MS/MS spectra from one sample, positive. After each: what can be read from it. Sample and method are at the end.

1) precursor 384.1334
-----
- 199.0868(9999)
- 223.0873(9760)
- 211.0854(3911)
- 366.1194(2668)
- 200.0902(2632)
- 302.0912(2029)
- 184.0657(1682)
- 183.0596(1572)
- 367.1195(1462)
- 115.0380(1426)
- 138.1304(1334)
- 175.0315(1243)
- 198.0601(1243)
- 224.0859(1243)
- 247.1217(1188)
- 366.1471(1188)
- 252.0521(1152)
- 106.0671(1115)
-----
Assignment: Level 4: C16H15FN9O2+. Retention time: 253 s.
Peak formulas, by exact mass: 106.0671: C4H9FNO+; 175.0315: C9H4FN2O+; 366.1194: C16H13FN9O+

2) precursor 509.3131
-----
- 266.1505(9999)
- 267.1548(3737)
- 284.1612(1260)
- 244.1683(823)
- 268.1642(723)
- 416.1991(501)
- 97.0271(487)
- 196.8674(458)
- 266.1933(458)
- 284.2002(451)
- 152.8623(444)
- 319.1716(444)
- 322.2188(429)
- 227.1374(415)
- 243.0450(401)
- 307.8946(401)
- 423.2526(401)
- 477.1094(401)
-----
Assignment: The ion is C32H42N2NaO2+. This ion alone may not settle the call. Estimated probability 0.92. Retention time: 325 s.
Peak formulas, by exact mass: 266.1505: C16H21NNaO+; 284.1612: C16H23NNaO2+; 319.1716: C22H23O2+; 322.2188: C22H28NO+

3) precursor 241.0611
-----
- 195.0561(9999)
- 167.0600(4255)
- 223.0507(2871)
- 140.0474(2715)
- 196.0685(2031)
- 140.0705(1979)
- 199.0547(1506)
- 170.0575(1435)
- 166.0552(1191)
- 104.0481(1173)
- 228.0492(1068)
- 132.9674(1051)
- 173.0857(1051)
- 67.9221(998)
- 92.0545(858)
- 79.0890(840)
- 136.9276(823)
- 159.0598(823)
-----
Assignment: Likely formula C13H8N2O3 ([M+H]+, ion C13H9N2O3+). Estimated probability 0.99. Retention time: 267 s.
Peak formulas, by exact mass: 167.0600: C11H7N2+; 195.0561: C12H7N2O+; 223.0507: C13H7N2O2+
Structure candidates for C13H8N2O3 [M+H]+, most likely first: 1,4-DPCA, O=C(O)c1c[nH]c2c(ccc3cccnc32)c1=O (0.43); 6-hydroxyphenazine-1-carboxylic acid, O=C(O)c1cccc2nc3c(O)cccc3nc12 (0.04); none of these (0.53)

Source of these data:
Study organism: Homo sapiens
Acquired on: maXis
Preparation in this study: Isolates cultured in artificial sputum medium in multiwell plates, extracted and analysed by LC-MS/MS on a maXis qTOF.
Medium: artificial sputum medium
Material: culture
Dataset: CF Strains ASM Media
Repository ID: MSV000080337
